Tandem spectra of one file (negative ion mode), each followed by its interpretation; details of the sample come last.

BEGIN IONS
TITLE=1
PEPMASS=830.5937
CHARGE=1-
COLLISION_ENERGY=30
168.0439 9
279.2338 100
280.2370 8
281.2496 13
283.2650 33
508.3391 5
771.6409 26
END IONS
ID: Likely formula C44H84NO8P ([M+HCOO]-, ion C45H85NO10P-). tR 365 s.
Peaks: 283.2650 C18H35O2-; 281.2496 C18H33O2-; 279.2338 C18H31O2-; 168.0439 C4H11NO4P-

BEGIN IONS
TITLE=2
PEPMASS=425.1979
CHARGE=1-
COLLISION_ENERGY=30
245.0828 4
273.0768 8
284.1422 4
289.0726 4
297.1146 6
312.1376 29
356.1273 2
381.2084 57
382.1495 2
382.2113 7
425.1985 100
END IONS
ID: Composition C25H29O6-; not identified further. tR 365 s.
Peaks: 425.1985 C25H29O6- precursor; 381.2084 C24H29O4-; 312.1376 C19H20O4-•; 297.1146 C18H17O4-; 289.0726 C15H13O6-; 273.0768 C15H13O5-; 245.0828 C14H13O4-

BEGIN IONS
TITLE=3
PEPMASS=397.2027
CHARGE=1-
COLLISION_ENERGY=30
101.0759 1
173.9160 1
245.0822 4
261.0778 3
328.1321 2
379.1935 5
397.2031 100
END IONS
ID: Composition C24H29O5-; not identified further. tR 366 s.
Peaks: 397.2031 C24H29O5- precursor; 379.1935 C24H27O4-; 328.1321 C19H20O5-•; 261.0778 C14H13O5-; 245.0822 C14H13O4-

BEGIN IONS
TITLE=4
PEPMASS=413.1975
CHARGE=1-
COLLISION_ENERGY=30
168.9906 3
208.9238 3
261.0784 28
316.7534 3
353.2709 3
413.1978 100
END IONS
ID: Composition C24H29O6-; not identified further. Class: Coumarins and derivatives. tR 366 s.
Peaks: 413.1978 C24H29O6- precursor; 261.0784 C14H13O5-

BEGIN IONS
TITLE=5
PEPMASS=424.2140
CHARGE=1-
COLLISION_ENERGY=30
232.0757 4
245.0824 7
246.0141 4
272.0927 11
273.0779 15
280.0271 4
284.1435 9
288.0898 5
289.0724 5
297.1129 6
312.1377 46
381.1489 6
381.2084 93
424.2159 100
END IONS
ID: Best ion formula, uncertain: C25H30NO5-. tR 367 s.
Peaks: 424.2159 C25H30NO5- precursor; 381.2084 C24H29O4-; 312.1377 C19H20O4-•; 297.1129 C18H17O4-; 273.0779 C15H13O5-; 272.0927 C15H14NO4-; 245.0824 C14H13O4-

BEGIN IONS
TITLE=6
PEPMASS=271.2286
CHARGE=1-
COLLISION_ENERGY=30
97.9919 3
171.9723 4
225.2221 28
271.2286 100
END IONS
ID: Composition C16H31O3-; not identified further. Class: Fatty Acyls. tR 367 s.
Peaks: 271.2286 C16H31O3- precursor; 225.2221 C15H29O-

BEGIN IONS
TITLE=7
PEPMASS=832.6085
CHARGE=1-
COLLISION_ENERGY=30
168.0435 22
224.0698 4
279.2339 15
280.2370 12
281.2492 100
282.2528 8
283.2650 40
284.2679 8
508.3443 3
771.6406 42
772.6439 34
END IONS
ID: [M+HCOO]- of PC 36:1, C44H86NO8P. tR 368 s.
Peaks: 283.2650 C18H35O2-; 281.2492 C18H33O2-; 279.2339 C18H31O2-; 168.0435 C4H11NO4P-

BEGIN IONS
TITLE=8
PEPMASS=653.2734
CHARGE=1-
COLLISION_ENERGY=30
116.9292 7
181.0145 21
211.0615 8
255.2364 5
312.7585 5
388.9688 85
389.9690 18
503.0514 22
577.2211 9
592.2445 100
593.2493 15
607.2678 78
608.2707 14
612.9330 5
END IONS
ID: Composition C34H41N2O11-; not identified further. tR 368 s.
Peaks: 607.2678 C33H39N2O9-; 592.2445 C32H36N2O9-•; 577.2211 C31H33N2O9-; 211.0615 C10H11O5-; 181.0145 C8H5O5-

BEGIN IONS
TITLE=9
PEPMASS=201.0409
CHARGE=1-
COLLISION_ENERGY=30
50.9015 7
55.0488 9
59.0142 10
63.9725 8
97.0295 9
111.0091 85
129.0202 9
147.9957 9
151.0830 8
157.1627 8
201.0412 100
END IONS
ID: Composition C8H9O6-; not identified further. tR 368 s.
Ranked candidates for C8H10O6 [M-H]-: 0.17 3-ethoxycarbonylpent-2-enedioic acid, CCOC(=O)C(=CC(=O)O)CC(=O)O; 0.83 something else
Peaks: 201.0412 C8H9O6- precursor; 129.0202 C5H5O4-; 111.0091 C5H3O3-; 97.0295 C5H5O2-; 59.0142 C2H3O2-

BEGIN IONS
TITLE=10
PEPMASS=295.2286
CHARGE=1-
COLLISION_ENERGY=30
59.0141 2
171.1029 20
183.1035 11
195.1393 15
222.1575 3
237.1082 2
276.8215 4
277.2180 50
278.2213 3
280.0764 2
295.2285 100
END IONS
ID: Composition C18H31O3-; not identified further. Class: Fatty Acyls. tR 368 s.
Peaks: 295.2285 C18H31O3- precursor; 277.2180 C18H29O2-; 195.1393 C12H19O2-; 183.1035 C10H15O3-; 171.1029 C9H15O3-; 59.0141 C2H3O2-

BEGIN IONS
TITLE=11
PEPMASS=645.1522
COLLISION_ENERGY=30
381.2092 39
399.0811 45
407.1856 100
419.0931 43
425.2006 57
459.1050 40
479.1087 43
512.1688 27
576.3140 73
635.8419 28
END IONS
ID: Unassigned. tR 368 s.

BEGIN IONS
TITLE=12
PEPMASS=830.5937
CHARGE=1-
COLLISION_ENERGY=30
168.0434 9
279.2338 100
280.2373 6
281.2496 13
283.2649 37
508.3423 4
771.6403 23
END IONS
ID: Likely formula C44H84NO8P ([M+HCOO]-, ion C45H85NO10P-). Class: Glycerophospholipids. tR 369 s.
Peaks: 283.2649 C18H35O2-; 281.2496 C18H33O2-; 279.2338 C18H31O2-; 168.0434 C4H11NO4P-

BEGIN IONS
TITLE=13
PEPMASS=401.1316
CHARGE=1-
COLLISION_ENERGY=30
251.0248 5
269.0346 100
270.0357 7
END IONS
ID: No annotation. tR 370 s.

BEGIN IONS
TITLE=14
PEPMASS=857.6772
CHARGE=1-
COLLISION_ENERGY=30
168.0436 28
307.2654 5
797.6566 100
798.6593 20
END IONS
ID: Lipid: SM 42:2;O2 (C47H93N2O6P, [M+HCOO]-). Only the total of carbons and double bonds is known. tR 371 s.
Peaks: 797.6566 C46H90N2O6P-; 307.2654 C20H35O2-; 168.0436 C4H11NO4P-

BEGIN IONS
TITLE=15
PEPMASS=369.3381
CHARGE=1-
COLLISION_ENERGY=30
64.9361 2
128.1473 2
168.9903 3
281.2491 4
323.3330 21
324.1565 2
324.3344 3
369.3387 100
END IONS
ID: Composition C23H45O3-; not identified further. Class: Fatty Acyls. tR 372 s.
Peaks: 369.3387 C23H45O3- precursor; 323.3330 C22H43O-; 281.2491 C18H33O2-

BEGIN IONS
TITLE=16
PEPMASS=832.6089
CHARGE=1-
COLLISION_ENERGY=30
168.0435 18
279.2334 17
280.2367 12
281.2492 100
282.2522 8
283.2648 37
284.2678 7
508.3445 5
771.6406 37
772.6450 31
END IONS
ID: [M+HCOO]- of PC 36:1, C44H86NO8P. tR 372 s.
Peaks: 283.2648 C18H35O2-; 281.2492 C18H33O2-; 279.2334 C18H31O2-; 168.0435 C4H11NO4P-

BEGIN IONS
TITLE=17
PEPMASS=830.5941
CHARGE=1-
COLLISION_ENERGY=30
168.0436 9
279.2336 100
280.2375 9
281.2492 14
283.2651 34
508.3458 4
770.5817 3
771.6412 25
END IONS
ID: Likely formula C44H84NO8P ([M+HCOO]-, ion C45H85NO10P-). tR 373 s.
Peaks: 283.2651 C18H35O2-; 281.2492 C18H33O2-; 279.2336 C18H31O2-; 168.0436 C4H11NO4P-

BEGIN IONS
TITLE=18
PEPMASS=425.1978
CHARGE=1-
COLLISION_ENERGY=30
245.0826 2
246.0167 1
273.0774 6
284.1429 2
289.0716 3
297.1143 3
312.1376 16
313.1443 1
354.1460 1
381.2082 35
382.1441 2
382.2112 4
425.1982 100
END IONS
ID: Composition C25H29O6-; not identified further. tR 374 s.
Peaks: 425.1982 C25H29O6- precursor; 381.2082 C24H29O4-; 313.1443 C19H21O4-; 312.1376 C19H20O4-•; 297.1143 C18H17O4-; 289.0716 C15H13O6-; 273.0774 C15H13O5-; 245.0826 C14H13O4-

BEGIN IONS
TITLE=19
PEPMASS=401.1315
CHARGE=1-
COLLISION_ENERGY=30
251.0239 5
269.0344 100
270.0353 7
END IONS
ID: No confident match or formula. tR 374 s.

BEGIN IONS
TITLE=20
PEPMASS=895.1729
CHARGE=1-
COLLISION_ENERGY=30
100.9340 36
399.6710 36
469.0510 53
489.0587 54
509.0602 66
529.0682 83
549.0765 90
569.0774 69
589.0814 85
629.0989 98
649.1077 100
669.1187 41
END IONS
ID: No annotation. tR 374 s.

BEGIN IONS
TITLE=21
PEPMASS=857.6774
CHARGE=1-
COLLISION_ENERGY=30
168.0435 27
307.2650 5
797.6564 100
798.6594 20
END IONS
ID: SM 42:2;O2, C47H93N2O6P, [M+HCOO]-; sphingomyelin by its class-specific fragments. tR 375 s.
Peaks: 797.6564 C46H90N2O6P-; 307.2650 C20H35O2-; 168.0435 C4H11NO4P-

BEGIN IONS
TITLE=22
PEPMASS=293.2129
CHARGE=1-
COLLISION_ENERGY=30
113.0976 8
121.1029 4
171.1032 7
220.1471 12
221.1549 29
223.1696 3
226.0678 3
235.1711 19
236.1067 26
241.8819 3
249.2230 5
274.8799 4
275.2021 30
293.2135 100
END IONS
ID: Likely formula C18H30O3 ([M-H]-, ion C18H29O3-). tR 375 s.
Peaks: 293.2135 C18H29O3- precursor; 275.2021 C18H27O2-; 249.2230 C17H29O-; 235.1711 C15H23O2-; 221.1549 C14H21O2-; 220.1471 C14H20O2-•; 171.1032 C9H15O3-; 121.1029 C9H13-; 113.0976 C7H13O-

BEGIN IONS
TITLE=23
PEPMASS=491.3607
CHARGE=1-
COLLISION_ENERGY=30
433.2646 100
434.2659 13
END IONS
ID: No annotation. tR 376 s.

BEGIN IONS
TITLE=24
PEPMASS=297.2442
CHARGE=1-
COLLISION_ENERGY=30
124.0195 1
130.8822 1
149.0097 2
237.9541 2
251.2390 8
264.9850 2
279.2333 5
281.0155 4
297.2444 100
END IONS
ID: Composition C18H33O3-; not identified further. Class: Fatty Acyls. tR 376 s.
Peaks: 297.2444 C18H33O3- precursor; 279.2333 C18H31O2-; 251.2390 C17H31O-

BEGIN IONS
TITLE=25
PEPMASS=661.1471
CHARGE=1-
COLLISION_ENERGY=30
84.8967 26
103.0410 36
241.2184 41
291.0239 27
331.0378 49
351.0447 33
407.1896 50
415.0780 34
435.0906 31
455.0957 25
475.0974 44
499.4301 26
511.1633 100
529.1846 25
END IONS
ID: Unassigned. tR 376 s.

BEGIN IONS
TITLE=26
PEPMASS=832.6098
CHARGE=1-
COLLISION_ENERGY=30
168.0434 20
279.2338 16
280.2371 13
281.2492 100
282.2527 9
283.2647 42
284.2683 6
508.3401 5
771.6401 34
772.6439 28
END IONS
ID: [M+HCOO]- of PC 36:1, C44H86NO8P. tR 376 s.
Peaks: 283.2647 C18H35O2-; 281.2492 C18H33O2-; 279.2338 C18H31O2-; 168.0434 C4H11NO4P-

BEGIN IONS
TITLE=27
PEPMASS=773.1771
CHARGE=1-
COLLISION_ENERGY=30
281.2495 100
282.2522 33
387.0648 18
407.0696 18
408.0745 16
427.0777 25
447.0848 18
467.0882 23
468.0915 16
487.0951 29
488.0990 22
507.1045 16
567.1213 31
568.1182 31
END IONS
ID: Unassigned. tR 377 s.

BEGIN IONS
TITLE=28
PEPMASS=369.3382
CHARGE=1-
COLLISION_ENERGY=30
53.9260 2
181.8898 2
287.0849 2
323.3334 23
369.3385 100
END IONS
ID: Composition C23H45O3-; not identified further. Class: Fatty Acyls. tR 377 s.
Peaks: 369.3385 C23H45O3- precursor; 323.3334 C22H43O-

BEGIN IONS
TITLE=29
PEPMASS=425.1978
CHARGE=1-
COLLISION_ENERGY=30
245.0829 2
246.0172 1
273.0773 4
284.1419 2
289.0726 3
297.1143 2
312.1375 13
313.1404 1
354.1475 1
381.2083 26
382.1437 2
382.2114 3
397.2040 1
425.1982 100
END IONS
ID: Composition C25H29O6-; not identified further. tR 378 s.
Peaks: 425.1982 C25H29O6- precursor; 381.2083 C24H29O4-; 312.1375 C19H20O4-•; 297.1143 C18H17O4-; 289.0726 C15H13O6-; 273.0773 C15H13O5-; 245.0829 C14H13O4-

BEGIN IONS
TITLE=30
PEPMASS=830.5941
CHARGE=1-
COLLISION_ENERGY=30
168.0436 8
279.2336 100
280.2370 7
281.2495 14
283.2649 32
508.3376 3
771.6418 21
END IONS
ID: Likely formula C44H84NO8P ([M+HCOO]-, ion C45H85NO10P-). Class: Glycerophospholipids. tR 378 s.
Peaks: 283.2649 C18H35O2-; 281.2495 C18H33O2-; 279.2336 C18H31O2-; 168.0436 C4H11NO4P-

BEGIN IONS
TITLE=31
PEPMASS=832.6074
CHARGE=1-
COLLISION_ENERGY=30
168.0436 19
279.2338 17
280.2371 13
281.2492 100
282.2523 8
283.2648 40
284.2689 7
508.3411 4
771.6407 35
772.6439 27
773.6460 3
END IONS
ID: [M+HCOO]- of PC 36:1, C44H86NO8P. tR 378 s.
Peaks: 283.2648 C18H35O2-; 281.2492 C18H33O2-; 279.2338 C18H31O2-; 168.0436 C4H11NO4P-

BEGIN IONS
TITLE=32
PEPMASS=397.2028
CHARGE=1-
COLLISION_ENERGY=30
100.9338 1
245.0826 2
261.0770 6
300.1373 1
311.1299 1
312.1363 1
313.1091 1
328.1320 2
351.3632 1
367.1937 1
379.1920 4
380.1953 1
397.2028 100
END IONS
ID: Composition C24H29O5-; not identified further. tR 379 s.
Peaks: 397.2028 C24H29O5- precursor; 379.1920 C24H27O4-; 367.1937 C23H27O4-; 328.1320 C19H20O5-•; 313.1091 C18H17O5-; 311.1299 C19H19O4-; 300.1373 C18H20O4-•; 261.0770 C14H13O5-; 245.0826 C14H13O4-

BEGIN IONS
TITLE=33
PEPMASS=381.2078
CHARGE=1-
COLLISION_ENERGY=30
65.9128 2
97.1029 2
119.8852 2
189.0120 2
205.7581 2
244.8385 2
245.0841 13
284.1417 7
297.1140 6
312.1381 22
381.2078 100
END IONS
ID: Likely formula C24H30O4 ([M-H]-, ion C24H29O4-). tR 379 s.
Peaks: 381.2078 C24H29O4- precursor; 312.1381 C19H20O4-•; 297.1140 C18H17O4-; 284.1417 C18H20O3-•; 97.1029 C7H13-

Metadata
MS platform: Thermo Orbitrap Exploris 120
Material: sterilized milk culture
Method: negative ion mode
Strain: isolate CR2
Group: thermophile
Treatment: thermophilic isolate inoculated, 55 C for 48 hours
Run details: chromatography: Reversed phase; ACQUITY UPLC HSS T3 (150 x 2.1mm,1.8um)
Project: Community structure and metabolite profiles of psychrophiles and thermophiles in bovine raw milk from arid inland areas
